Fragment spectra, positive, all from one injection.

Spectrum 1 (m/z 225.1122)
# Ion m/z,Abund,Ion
91.0542,4,C7H7+ (loss of C5H10O4)
95.0856,3,
99.0441,3,
107.0856,2,
109.1012,4,C8H13+ (loss of C4H4O4)
119.0856,15,C9H11+ (loss of C3H6O4)
121.1012,3,
123.0805,3,
137.0598,5,C8H9O2+ (loss of C4H8O2)
137.0961,5,C9H13O+ (loss of C3H4O3)
147.0805,91,C10H11O+ (loss of C2H6O3)
147.1167,3,
149.0963,3,
165.0911,100,C10H13O2+ (loss of C2H4O2)
175.0754,3,
193.0860,5,C11H13O3+ (loss of CH4O)
207.1381,7,
211.0966,5,C11H15O4+ (loss of CH2)
Interpretation: C12H17O4+; most likely C12H16O4 as [M+H]+. No structure assigned. RT = 5.9 min

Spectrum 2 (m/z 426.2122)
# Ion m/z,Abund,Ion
99.0441,32,C5H7O2+
285.1478,28,C18H21O3+ (loss of C3H11NO5)
299.1273,27,C18H19O4+ (loss of C3H13NO4)
299.1633,34,
317.1372,24,
327.1584,59,C20H23O4+ (loss of CH9NO4)
331.1536,28,C19H23O5+ (loss of C2H9NO3)
345.1320,46,
345.1692,71,C20H25O5+ (loss of CH7NO3)
355.1532,39,C21H23O5+ (loss of H9NO3)
363.1425,48,
363.1804,32,C20H27O6+ (loss of CH5NO2)
373.1259,33,
373.1637,82,
391.1362,73,
391.1745,100,C21H27O7+ (loss of H2O + NH3)
409.1472,51,
409.1855,51,C21H29O8+ (loss of NH3)
Interpretation: C21H32NO8+; most likely C21H28O8 as [M+NH4]+. No structure assigned. RT = 5.8 min

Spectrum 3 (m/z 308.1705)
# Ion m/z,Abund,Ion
83.0493,46,C5H7O+
87.0442,69,C4H7O2+
101.0598,100,C5H9O2+
105.0547,23,C4H9O3+
119.0704,6,C5H11O3+ (loss of C8H15NO4)
133.1013,2,
155.0703,13,C8H11O3+ (loss of C5H15NO4)
169.0861,16,C9H13O3+ (loss of C4H13NO4)
173.0810,12,C8H13O4+ (loss of C5H13NO3)
181.0863,1,
187.0966,19,C9H15O4+ (loss of C4H11NO3)
191.0915,9,C8H15O5+ (loss of C5H11NO2)
194.1621,2,
205.1072,11,C9H17O5+ (loss of C4H9NO2)
222.1573,4,
273.1333,3,
285.0700,2,
290.1409,2,
Interpretation: C13H26NO7+; most likely C13H22O7 as [M+NH4]+. No structure assigned. RT = 5.9 min.
Structure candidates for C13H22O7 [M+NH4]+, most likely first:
0.13 COC(=O)CC(C)OC(=O)CC(C)OC(=O)CC(C)O
0.04 3-[3-(4-hydroxybutanoyloxy)pentanoyloxy]butanoic acid, CCC(CC(=O)OC(C)CC(=O)O)OC(=O)CCCO
0.83 not listed

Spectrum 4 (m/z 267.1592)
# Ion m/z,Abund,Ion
107.0856,29,C8H11+ (loss of C7H12O4)
109.0649,19,C7H9O+ (loss of C8H14O3)
119.0856,28,C9H11+ (loss of C6H12O4)
121.1012,39,C9H13+ (loss of C6H10O4)
125.0962,27,C8H13O+ (loss of C7H10O3)
133.1013,28,C10H13+ (loss of C5H10O4)
147.0804,20,C10H11O+ (loss of C5H12O3)
149.0963,18,C10H13O+ (loss of C5H10O3)
161.0962,23,C11H13O+ (loss of C4H10O3)
165.0911,38,C10H13O2+ (loss of C5H10O2)
175.1482,28,C13H19+ (loss of C2H4O4)
203.1432,100,C14H19O+ (loss of CH2O2 + H2O)
221.1179,20,C13H17O3+ (loss of C2H6O)
221.1535,40,C14H21O2+ (loss of CH2O2)
231.1381,47,C15H19O2+ (loss of 2 H2O)
249.1123,37,
249.1488,56,C15H21O3+ (loss of H2O)
267.1589,29,C15H23O4+ (precursor)
Interpretation: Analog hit: parthenolide | C=C1C(=O)OC2C1CCC(C)=CCCC1(C)OC21 | [M+H]+ | delta +18.0106 | +H2O. That gives C15H23O4+. Most simply water added: a hydrated form, or a less dehydrated ion of the same compound, position undetermined. The scaffold is a hypothesis. RT = 5.8 min

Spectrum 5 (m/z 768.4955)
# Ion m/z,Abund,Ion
81.0701,7,C6H9+
85.0649,3,
87.0442,17,C4H7O2+
89.0598,100,C4H9O2+
99.0805,12,C6H11O+
103.0757,2,
113.0962,5,C7H13O+
131.0704,4,C6H11O3+
133.0860,69,C6H13O3+
143.1067,6,C8H15O2+
175.0969,2,
177.1123,14,C8H17O4+
187.1331,3,
195.1227,2,
221.1379,3,
231.1599,2,
239.1494,2,
283.1755,2,
Interpretation: C34H74NO17+; most likely C34H70O17 as [M+NH4]+. No structure assigned. Class: Organooxygen compounds. RT = 6.0 min.
Structure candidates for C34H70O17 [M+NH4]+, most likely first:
0.07 CCC(CO)(COCCOCCOCCOCCOCCOCCOCCO)COCCOCCOCCOCCOCCOCCOCCO (in silico)
0.04 CCC(COCCOCCOCCOCCO)(COCCOCCOCCOCCOCCO)COCCOCCOCCOCCOCCO (in silico)
0.89 not listed

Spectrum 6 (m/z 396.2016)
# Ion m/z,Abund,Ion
241.1229,14,
269.1538,22,C18H21O2+ (loss of C2H9NO5)
287.1645,17,C18H23O3+ (loss of C2H7NO4)
297.1489,33,C19H21O3+ (loss of CH9NO4)
301.1438,20,C18H21O4+ (loss of C2H9NO3)
315.1228,22,C18H19O5+ (loss of C2H11NO2)
315.1593,61,C19H23O4+ (loss of CH7NO3)
319.1547,16,C18H23O5+ (loss of C2H7NO2)
325.1437,19,C20H21O4+ (loss of H9NO3)
333.1333,30,C18H21O6+ (loss of C2H9NO)
333.1702,37,C19H25O5+ (loss of CH5NO2)
343.1172,15,
343.1544,62,C20H23O5+ (loss of 2 H2O + NH3)
361.1272,41,
361.1653,100,C20H25O6+ (loss of H2O + NH3)
379.1378,37,
379.1760,73,C20H27O7+ (loss of NH3)
396.2051,17,C20H30NO7+ (precursor)
Interpretation: C20H30NO7+; most likely C20H26O7 as [M+NH4]+. No structure assigned. RT = 6.0 min

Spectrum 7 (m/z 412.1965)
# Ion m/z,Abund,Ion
243.1380,16,C16H19O2+ (loss of C4H11NO6)
271.1331,20,C17H19O3+ (loss of C3H11NO5)
285.1487,28,C18H21O3+ (loss of C2H9NO5)
299.1282,17,C18H19O4+ (loss of C2H11NO4)
303.1593,23,C18H23O4+ (loss of C2H7NO4)
313.1438,38,C19H21O4+ (loss of CH9NO4)
317.1390,22,C18H21O5+ (loss of C2H9NO3)
331.1542,60,C19H23O5+ (loss of CH7NO3)
341.1388,23,C20H21O5+ (loss of H9NO3)
349.1278,20,C18H21O7+ (loss of C2H9NO)
349.1652,41,C19H25O6+ (loss of CH5NO2)
359.1490,64,C20H23O6+ (loss of 2 H2O + NH3)
359.1870,17,
377.1216,22,
377.1599,100,C20H25O7+ (loss of H2O + NH3)
377.1982,16,
395.1317,19,
395.1705,58,C20H27O8+ (loss of NH3)
Interpretation: C20H30NO8+; most likely C20H26O8 as [M+NH4]+. No structure assigned. RT = 5.6 min

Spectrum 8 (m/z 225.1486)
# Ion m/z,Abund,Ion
95.0855,26,C7H11+ (loss of C6H10O3)
105.0699,21,C8H9+ (loss of C5H12O3)
107.0856,26,C8H11+ (loss of C5H10O3)
111.0805,26,C7H11O+ (loss of C6H10O2)
119.0856,39,C9H11+ (loss of C4H10O3)
121.1012,21,C9H13+ (loss of C4H8O3)
123.0805,29,C8H11O+ (loss of C5H10O2)
133.1012,27,C10H13+ (loss of C3H8O3)
137.0961,21,C9H13O+ (loss of C4H8O2)
147.0805,81,C10H11O+ (loss of C3H10O2)
147.1168,32,C11H15+ (loss of C2H6O3)
149.0963,25,C10H13O+ (loss of C3H8O2)
165.0911,100,C10H13O2+ (loss of C3H8O)
165.1275,27,C11H17O+ (loss of C2H4O2)
179.1430,22,C12H19O+ (loss of CH2O2)
189.1275,24,C13H17O+ (loss of 2 H2O)
207.1380,86,C13H19O2+ (loss of H2O)
225.1481,64,C13H21O3+ (precursor)
Interpretation: C13H21O3+; most likely C13H20O3 as [M+H]+. No structure assigned. RT = 6.0 min

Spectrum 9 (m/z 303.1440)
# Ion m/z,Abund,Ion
81.0701,7,C6H9+
93.0700,7,C7H9+
109.0649,5,C7H9O+ (loss of C7H14O6)
111.0078,5,C5H3O3+ (loss of C9H20O4)
119.0858,6,C9H11+ (loss of C5H12O7)
129.0184,100,C5H5O4+ (loss of C9H18O3)
139.0028,25,
147.0289,5,C5H7O5+ (loss of C9H16O2)
157.0134,48,C6H5O5+ (loss of C8H18O2)
183.0655,19,C9H11O4+ (loss of C5H12O3)
183.1169,5,
185.0811,33,C9H13O4+ (loss of C5H10O3)
193.1044,7,
213.0757,5,C10H13O5+ (loss of C4H10O2)
243.1369,5,
257.1350,5,
268.1629,7,
285.1491,6,
Interpretation: C14H23O7+; most likely C14H22O7 as [M+H]+. No structure assigned. Class: Carboxylic acids and derivatives. RT = 6.0 min

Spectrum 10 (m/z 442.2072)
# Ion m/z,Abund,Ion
241.1228,26,C16H17O2+
283.1332,27,C18H19O3+ (loss of C3H13NO6)
297.1487,27,C19H21O3+ (loss of C2H11NO6)
301.1440,31,C18H21O4+ (loss of C3H11NO5)
315.1596,37,C19H23O4+ (loss of C2H9NO5)
329.1388,27,C19H21O5+ (loss of C2H11NO4)
343.1544,61,C20H23O5+ (loss of CH9NO4)
347.1493,37,C19H23O6+ (loss of C2H9NO3)
361.1272,36,
361.1651,74,C20H25O6+ (loss of CH7NO3)
365.1602,33,C19H25O7+ (loss of C2H7NO2)
371.1489,43,C21H23O6+ (loss of H9NO3)
379.1378,27,
379.1759,44,C20H27O7+ (loss of CH5NO2)
389.1596,82,C21H25O7+ (loss of 2 H2O + NH3)
407.1314,45,
407.1704,100,C21H27O8+ (loss of H2O + NH3)
425.1887,39,
Interpretation: C21H32NO9+; most likely C21H28O9 as [M+NH4]+. No structure assigned. RT = 5.7 min

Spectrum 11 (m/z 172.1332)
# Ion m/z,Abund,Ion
81.0700,6,C6H9+ (loss of C3H9NO2)
83.0857,5,C6H11+ (loss of C3H7NO2)
85.0649,2,
88.0394,15,
91.0543,3,
93.0699,3,
95.0855,7,C7H11+ (loss of C2H7NO2)
109.1012,100,C8H13+ (loss of CH5NO2)
111.0804,4,C7H11O+ (loss of C2H7NO)
119.0856,9,C9H11+ (loss of 2 H2O + NH3)
130.0863,3,
137.0961,6,C9H13O+ (loss of H2O + NH3)
155.1067,19,C9H15O2+ (loss of NH3)
172.1333,5,C9H18NO2+ (precursor)
Interpretation: C9H18NO2+; most likely C9H14O2 as [M+NH4]+. No structure assigned. RT = 5.9 min

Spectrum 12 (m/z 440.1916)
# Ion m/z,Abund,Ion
271.1330,20,C17H19O3+ (loss of C4H11NO6)
299.1280,20,C18H19O4+ (loss of C3H11NO5)
313.1438,31,C19H21O4+ (loss of C2H9NO5)
317.1389,23,C18H21O5+ (loss of C3H9NO4)
331.1543,22,C19H23O5+ (loss of C2H7NO4)
341.1384,37,C20H21O5+ (loss of CH9NO4)
341.1757,33,
345.1333,25,C19H21O6+ (loss of C2H9NO3)
359.1490,66,C20H23O6+ (loss of CH7NO3)
359.1865,33,
363.1437,21,C19H23O7+ (loss of C2H7NO2)
369.1707,27,
377.1597,44,C20H25O7+ (loss of CH5NO2)
387.1430,53,C21H23O7+ (loss of 2 H2O + NH3)
387.1819,49,
405.1542,100,C21H25O8+ (loss of H2O + NH3)
405.1944,40,
423.1618,59,
Interpretation: C21H30NO9+; most likely C21H26O9 as [M+NH4]+. No structure assigned. RT = 5.6 min

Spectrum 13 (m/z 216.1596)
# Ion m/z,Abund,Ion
81.0701,7,C6H9+ (loss of C5H13NO3)
93.0700,10,C7H9+ (loss of C4H13NO3)
95.0856,9,C7H11+ (loss of C4H11NO3)
97.0649,22,C6H9O+ (loss of C5H13NO2)
107.0856,16,C8H11+ (loss of C3H11NO3)
121.1012,15,C9H13+ (loss of C2H9NO3)
123.0805,25,C8H11O+ (loss of C3H11NO2)
135.1169,47,C10H15+ (loss of CH7NO3)
141.0911,88,C8H13O2+ (loss of C3H9NO)
152.1435,29,C10H18N+ (loss of CH2O2 + H2O)
153.1275,23,C10H17O+ (loss of CH5NO2)
163.1119,24,C11H15O+ (loss of 2 H2O + NH3)
170.1541,9,C10H20NO+ (loss of CH2O2)
180.1384,15,C11H18NO+ (loss of 2 H2O)
181.1224,56,C11H17O2+ (loss of H2O + NH3)
198.1490,100,C11H20NO2+ (loss of H2O)
198.2214,7,
199.1330,14,C11H19O3+ (loss of NH3)
Interpretation: C11H22NO3+; most likely C11H21NO3 as [M+H]+. No structure assigned. RT = 5.9 min.
Structure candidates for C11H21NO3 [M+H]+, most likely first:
0.19 11-amino-11-oxoundecanoic acid, NC(=O)CCCCCCCCCC(=O)O (in silico)
0.03 11-amino-2-oxoundecanoic acid, NCCCCCCCCCC(=O)C(=O)O
0.78 not listed

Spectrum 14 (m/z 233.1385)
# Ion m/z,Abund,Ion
83.0492,18,C5H7O+ (loss of C6H14O4)
97.0648,12,C6H9O+ (loss of C5H12O4)
101.0597,9,C5H9O2+ (loss of C6H12O3)
109.1013,1,
111.0440,100,C6H7O2+ (loss of C5H14O3)
115.0753,79,C6H11O2+ (loss of C5H10O3)
123.0803,3,
129.0545,40,C6H9O3+ (loss of C5H12O2)
143.0702,83,C7H11O3+ (loss of C4H10O2)
147.0650,3,
151.0753,5,C9H11O2+ (loss of C2H10O3)
161.0807,69,C7H13O4+ (loss of C4H8O)
Interpretation: C11H21O5+; most likely C11H20O5 as [M+H]+. No structure assigned. RT = 5.7 min.
Structure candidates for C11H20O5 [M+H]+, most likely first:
0.15 6-O-(4-hydroxybutyl) 1-O-methyl hexanedioate, COC(=O)CCCCC(=O)OCCCCO
0.15 7-(4-hydroxybutoxy)-7-oxoheptanoic acid, O=C(O)CCCCCC(=O)OCCCCO
0.03 neopentyl glycol adipate, CC(C)(CO)COC(=O)CCCCC(=O)O
0.67 not listed

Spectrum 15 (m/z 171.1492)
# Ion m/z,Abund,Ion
83.0856,13,C6H11+ (loss of C3H8N2O)
89.0710,81,C3H9N2O+ (loss of C6H10)
100.1121,1,
171.1492,100,C9H19N2O+ (precursor)
Interpretation: C9H19N2O+; most likely C9H18N2O as [M+H]+. No structure assigned. RT = 5.6 min.
Structure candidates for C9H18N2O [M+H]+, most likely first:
0.08 2-amino-N-cyclohexylpropanamide, CC(N)C(=O)NC1CCCCC1
0.04 2-(methylamino)-N-(1-methylcyclopentyl)acetamide, CNCC(=O)NC1(C)CCCC1
0.04 1-Cyclohexyl-3-ethylurea, CCNC(=O)NC1CCCCC1
0.84 not listed

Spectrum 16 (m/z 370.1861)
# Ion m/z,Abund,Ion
229.1227,22,C15H17O2+ (loss of C3H11NO5)
243.1383,24,C16H19O2+ (loss of C2H9NO5)
245.1544,15,C16H21O2+ (loss of C2H7NO5)
247.1331,16,C15H19O3+ (loss of C3H9NO4)
261.1489,18,C16H21O3+ (loss of C2H7NO4)
271.1332,29,C17H19O3+ (loss of CH9NO4)
271.1693,15,
275.1282,22,C16H19O4+ (loss of C2H9NO3)
289.1437,57,C17H21O4+ (loss of CH7NO3)
293.1384,22,C16H21O5+ (loss of C2H7NO2)
299.1285,15,C18H19O4+ (loss of H9NO3)
307.1542,49,C17H23O5+ (loss of CH5NO2)
317.1387,53,C18H21O5+ (loss of 2 H2O + NH3)
317.1752,24,
335.1128,15,
335.1492,100,C18H23O6+ (loss of H2O + NH3)
335.1860,25,
353.1598,74,C18H25O7+ (loss of NH3)
Interpretation: C18H28NO7+; most likely C18H24O7 as [M+NH4]+. No structure assigned. RT = 6.0 min

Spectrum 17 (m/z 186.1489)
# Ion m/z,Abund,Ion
79.0545,4,C6H7+ (loss of C4H13NO2)
81.0701,8,C6H9+ (loss of C4H11NO2)
91.0543,29,C7H7+ (loss of C3H13NO2)
93.0700,27,C7H9+ (loss of C3H11NO2)
95.0492,4,C6H7O+ (loss of C4H13NO)
95.0856,86,C7H11+ (loss of C3H9NO2)
100.0757,5,C5H10NO+ (loss of C5H10O)
109.0648,4,
109.1012,89,C8H13+ (loss of C2H7NO2)
111.0804,5,C7H11O+ (loss of C3H9NO)
112.1121,7,C7H14N+ (loss of C3H6O2)
119.0856,58,C9H11+ (loss of CH9NO2)
124.1122,4,
134.0964,18,C9H12N+ (loss of CH8O2)
136.1122,10,C9H14N+ (loss of CH6O2)
137.0962,100,C9H13O+ (loss of CH7NO)
154.1227,33,C9H16NO+ (loss of CH4O)
186.1489,96,C10H20NO2+ (precursor)
Interpretation: The ion is C10H20NO2+. RT = 5.9 min

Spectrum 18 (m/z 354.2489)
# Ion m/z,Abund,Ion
83.0858,2,
87.0442,100,C4H7O2+
131.0704,23,C6H11O3+
146.0272,3,
195.1229,2,
219.1229,40,
231.1381,2,
237.1335,10,C10H21O6+ (loss of C6H15NO)
255.1382,2,
273.1487,5,
291.1229,3,
291.1591,3,
301.1438,5,
319.1177,4,
319.1544,10,
337.1280,5,
337.1649,10,
337.2221,3,
Interpretation: C16H36NO7+; most likely C16H32O7 as [M+NH4]+. No structure assigned. RT = 5.6 min

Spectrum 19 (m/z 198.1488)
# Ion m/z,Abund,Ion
79.0545,17,C6H7+ (loss of C5H13NO2)
81.0701,19,C6H9+ (loss of C5H11NO2)
83.0857,11,C6H11+ (loss of C5H9NO2)
93.0700,34,C7H9+ (loss of C4H11NO2)
95.0856,19,C7H11+ (loss of C4H9NO2)
97.0649,25,C6H9O+ (loss of C5H11NO)
100.0758,12,C5H10NO+ (loss of C6H10O)
107.0856,40,C8H11+ (loss of C3H9NO2)
109.1013,11,C8H13+ (loss of C3H7NO2)
121.1012,12,C9H13+ (loss of C2H7NO2)
135.1169,100,C10H15+ (loss of CH5NO2)
145.1014,11,C11H13+ (loss of 2 H2O + NH3)
152.1435,76,C10H18N+ (loss of CH2O2)
153.1275,34,C10H17O+ (loss of CH3NO)
163.1120,11,C11H15O+ (loss of H2O + NH3)
170.1541,16,C10H20NO+ (loss of CO)
180.1379,23,C11H18NO+ (loss of H2O)
198.1489,98,C11H20NO2+ (precursor)
Interpretation: The ion is C11H20NO2+. May be an in-source fragment of scan 13. RT = 5.9 min

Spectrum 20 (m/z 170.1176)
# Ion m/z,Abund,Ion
79.0545,48,C6H7+ (loss of C3H9NO2)
81.0701,15,C6H9+ (loss of C3H7NO2)
83.0857,61,C6H11+ (loss of C3H5NO2)
86.0602,12,C4H8NO+ (loss of C5H8O)
93.0700,20,C7H9+ (loss of C2H7NO2)
97.1013,100,C7H13+ (loss of C2H3NO2)
100.1121,12,C6H14N+ (loss of C3H2O2)
107.0856,93,C8H11+ (loss of CH5NO2)
109.1013,10,C8H13+ (loss of CH3NO2)
111.0805,5,C7H11O+ (loss of C2H5NO)
117.0698,6,C9H9+ (loss of 2 H2O + NH3)
124.1122,52,C8H14N+ (loss of CH2O2)
125.0962,91,C8H13O+ (loss of CH3NO)
135.0805,41,C9H11O+ (loss of H2O + NH3)
142.1228,29,C8H16NO+ (loss of CO)
152.1064,15,C9H14NO+ (loss of H2O)
153.0912,19,C9H13O2+ (loss of NH3)
170.1176,60,C9H16NO2+ (precursor)
Interpretation: The ion is C9H16NO2+. May be an in-source fragment. RT = 5.7 min

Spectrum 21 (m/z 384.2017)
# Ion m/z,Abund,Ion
101.0598,27,C5H9O2+
229.1226,29,
243.1382,25,C16H19O2+ (loss of C3H11NO5)
257.1540,28,C17H21O2+ (loss of C2H9NO5)
275.1281,30,C16H19O4+ (loss of C3H11NO3)
285.1487,42,C18H21O3+ (loss of CH9NO4)
289.1435,25,C17H21O4+ (loss of C2H9NO3)
303.1231,46,C17H19O5+ (loss of C2H11NO2)
303.1592,62,C18H23O4+ (loss of CH7NO3)
313.1437,30,C19H21O4+ (loss of H9NO3)
321.1332,49,C17H21O6+ (loss of C2H9NO)
321.1702,36,C18H25O5+ (loss of CH5NO2)
331.1172,36,
331.1542,74,C19H23O5+ (loss of 2 H2O + NH3)
349.1276,86,
349.1651,100,C19H25O6+ (loss of H2O + NH3)
367.1378,63,
367.1761,58,C19H27O7+ (loss of NH3)
Interpretation: C19H30NO7+; most likely C19H26O7 as [M+NH4]+. No structure assigned. RT = 5.6 min

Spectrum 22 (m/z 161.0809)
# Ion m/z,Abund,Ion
83.0493,27,C5H7O+ (loss of C2H6O3)
97.0649,12,C6H9O+ (loss of CH2O2 + H2O)
101.0598,12,C5H9O2+ (loss of C2H4O2)
105.0700,3,
111.0441,83,C6H7O2+ (loss of CH6O2)
115.0754,100,C6H11O2+ (loss of CH2O2)
119.0856,3,
129.0546,45,C6H9O3+ (loss of CH4O)
133.0648,5,
133.1012,2,
143.0704,19,C7H11O3+ (loss of H2O)
147.0653,1,
161.0813,11,C7H13O4+ (precursor)
Interpretation: The ion is C7H13O4+. May be an in-source fragment. RT = 5.8 min

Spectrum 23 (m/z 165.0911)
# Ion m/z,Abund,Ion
81.0700,4,C6H9+ (loss of C4H4O2)
91.0543,15,C7H7+ (loss of C3H6O2)
93.0700,7,C7H9+ (loss of C3H4O2)
95.0492,10,C6H7O+ (loss of C4H6O)
95.0856,6,C7H11+ (loss of C3H2O2)
105.0699,8,C8H9+ (loss of C2H4O2)
107.0492,37,C7H7O+ (loss of C3H6O)
107.0855,4,C8H11+ (loss of C2H2O2)
109.1013,5,C8H13+ (loss of C2O2)
119.0492,8,C8H7O+ (loss of C2H6O)
119.0856,44,C9H11+ (loss of CH2O2)
120.0525,25,
121.1012,4,C9H13+ (loss of CO2)
123.0804,18,C8H11O+ (loss of C2H2O)
137.0962,6,C9H13O+ (loss of CO)
147.0805,100,C10H11O+ (loss of H2O)
147.1168,6,
165.0911,40,C10H13O2+ (precursor)
Interpretation: The ion is C10H13O2+. RT = 5.9 min

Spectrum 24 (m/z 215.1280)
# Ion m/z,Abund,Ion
81.0701,12,C6H9+ (loss of C5H10O4)
83.0494,18,C5H7O+ (loss of C6H12O3)
95.0856,26,C7H11+ (loss of C4H8O4)
97.0649,14,C6H9O+ (loss of C5H10O3)
99.0442,19,C5H7O2+ (loss of C6H12O2)
105.0700,27,C8H9+ (loss of C3H10O4)
107.0857,14,C8H11+ (loss of C3H8O4)
111.0442,86,C6H7O2+ (loss of C5H12O2)
115.0755,35,C6H11O2+ (loss of C5H8O2)
119.0857,13,C9H11+ (loss of C2H8O4)
123.0806,84,C8H11O+ (loss of C3H8O3)
129.0547,50,C6H9O3+ (loss of C5H10O)
137.0963,13,C9H13O+ (loss of C2H6O3)
143.0705,33,C7H11O3+ (loss of C4H8O)
151.0756,100,C9H11O2+ (loss of C2H8O2)
161.0811,27,C7H13O4+ (loss of C4H6)
165.0912,23,C10H13O2+ (loss of CH6O2)
183.1018,22,C10H15O3+ (loss of CH4O)
Interpretation: The ion is C11H19O4+. RT = 5.7 min

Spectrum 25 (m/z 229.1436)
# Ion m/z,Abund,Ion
81.0337,41,C5H5O+ (loss of C7H16O3)
85.1013,44,C6H13+ (loss of C6H8O4)
95.0492,98,C6H7O+ (loss of C6H14O3)
95.0856,27,C7H11+ (loss of C5H10O4)
96.0525,81,
99.0441,26,C5H7O2+ (loss of C7H14O2)
109.0649,24,C7H9O+ (loss of C5H12O3)
109.1013,26,C8H13+ (loss of C4H8O4)
113.0961,28,C7H13O+ (loss of C5H8O3)
127.0390,27,C6H7O3+ (loss of C6H14O)
133.1013,56,C10H13+ (loss of C2H8O4)
151.1118,62,C10H15O+ (loss of C2H6O3)
153.0912,27,C9H13O2+ (loss of C3H8O2)
154.0945,60,
165.1276,100,C11H17O+ (loss of CH2O2 + H2O)
193.1224,28,C12H17O2+ (loss of 2 H2O)
211.1328,97,C12H19O3+ (loss of H2O)
229.1429,47,C12H21O4+ (precursor)
Interpretation: C12H21O4+; most likely C12H20O4 as [M+H]+. No structure assigned. RT = 5.7 min

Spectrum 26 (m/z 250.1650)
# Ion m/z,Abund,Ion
79.0544,1,
81.0701,1,
83.0493,6,C5H7O+ (loss of C6H17NO4)
97.0649,5,C6H9O+ (loss of C5H15NO4)
97.1012,4,
101.0598,4,
111.0441,49,C6H7O2+ (loss of C5H17NO3)
115.0755,32,C6H11O2+ (loss of C5H13NO3)
125.0962,26,C8H13O+ (loss of C3H11NO4)
126.0220,8,
127.0754,2,
129.0547,18,C6H9O3+ (loss of C5H15NO2)
143.0704,88,
147.0653,2,
161.0810,100,C7H13O4+ (loss of C4H11NO)
190.0858,1,
218.0811,2,
232.1357,1,
Interpretation: C11H24NO5+; most likely C11H20O5 as [M+NH4]+. No structure assigned. RT = 5.8 min.
Structure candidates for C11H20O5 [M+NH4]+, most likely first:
0.11 7-(4-hydroxybutoxy)-7-oxoheptanoic acid, O=C(O)CCCCCC(=O)OCCCCO
0.08 6-O-(4-hydroxybutyl) 1-O-methyl hexanedioate, COC(=O)CCCCC(=O)OCCCCO
0.81 not listed

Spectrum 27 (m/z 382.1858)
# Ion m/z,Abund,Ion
241.1237,16,
255.1381,24,C17H19O2+ (loss of C2H9NO5)
257.1540,17,C17H21O2+ (loss of C2H7NO5)
259.1332,15,C16H19O3+ (loss of C3H9NO4)
273.1489,25,C17H21O3+ (loss of C2H7NO4)
283.1331,28,C18H19O3+ (loss of CH9NO4)
283.1691,14,
287.1282,16,C17H19O4+ (loss of C2H9NO3)
301.1439,53,C18H21O4+ (loss of CH7NO3)
305.1389,14,C17H21O5+ (loss of C2H7NO2)
319.1544,47,C18H23O5+ (loss of CH5NO2)
329.1386,47,C19H21O5+ (loss of 2 H2O + NH3)
329.1754,28,
347.1492,100,C19H23O6+ (loss of H2O + NH3)
347.1867,31,
365.1600,86,C19H25O7+ (loss of NH3)
365.1976,18,
382.1844,21,C19H28NO7+ (precursor)
Interpretation: C19H28NO7+; most likely C19H24O7 as [M+NH4]+. No structure assigned. RT = 5.9 min

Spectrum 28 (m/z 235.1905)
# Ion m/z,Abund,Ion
89.0598,77,C4H9O2+ (loss of C8H18O2)
107.0704,76,C4H11O3+ (loss of C8H16O)
111.0442,42,
111.1169,100,C8H15+ (loss of C4H12O4)
112.0475,17,
113.0491,12,
115.0755,28,C6H11O2+ (loss of C6H16O2)
116.0788,13,
117.0799,17,
129.0547,19,
129.1275,46,C8H17O+ (loss of C4H10O3)
143.0704,24,
144.0738,15,
145.0752,29,
161.0811,22,
162.0842,13,
163.0859,31,
235.1887,10,C12H27O4+ (precursor)
Interpretation: C12H27O4+; most likely C12H26O4 as [M+H]+. No structure assigned. RT = 5.8 min.
Structure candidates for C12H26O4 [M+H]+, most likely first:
0.10 8-[2-(2-hydroxyethoxy)ethoxy]octan-1-ol, OCCCCCCCCOCCOCCO
0.90 not listed

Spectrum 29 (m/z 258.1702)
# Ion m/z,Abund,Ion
93.0700,8,C7H9+ (loss of C6H15NO4)
95.0856,93,C7H11+ (loss of C6H13NO4)
101.0598,35,C5H9O2+ (loss of C8H15NO2)
119.0856,12,C9H11+ (loss of C4H13NO4)
121.1012,54,C9H13+ (loss of C4H11NO4)
129.0547,34,C6H9O3+ (loss of C7H15NO)
135.1169,10,C10H15+ (loss of C3H9NO4)
139.1118,23,C9H15O+ (loss of C4H9NO3)
145.1014,11,C11H13+ (loss of C2H11NO4)
163.1119,36,C11H15O+ (loss of C2H9NO3)
165.0912,12,C10H13O2+ (loss of C3H11NO2)
177.1276,16,C12H17O+ (loss of CH7NO3)
181.1224,69,C11H17O2+ (loss of C2H7NO2)
183.1018,23,C10H15O3+ (loss of C3H9NO)
195.1384,10,C12H19O2+ (loss of CH5NO2)
205.1224,41,C13H17O2+ (loss of 2 H2O + NH3)
223.1330,65,C13H19O3+ (loss of H2O + NH3)
241.1436,100,C13H21O4+ (loss of NH3)
Interpretation: The ion is C13H24NO4+. RT = 5.9 min

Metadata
Source given for the study: environmental samples
MS platform: Q Exactive
Study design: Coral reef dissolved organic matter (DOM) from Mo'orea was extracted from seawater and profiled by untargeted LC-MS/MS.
Setting: coral reef, Mo'orea
Method: Q Exactive LC-MS/MS, PPL extract
Material: seawater DOM (PPL extract)
Project: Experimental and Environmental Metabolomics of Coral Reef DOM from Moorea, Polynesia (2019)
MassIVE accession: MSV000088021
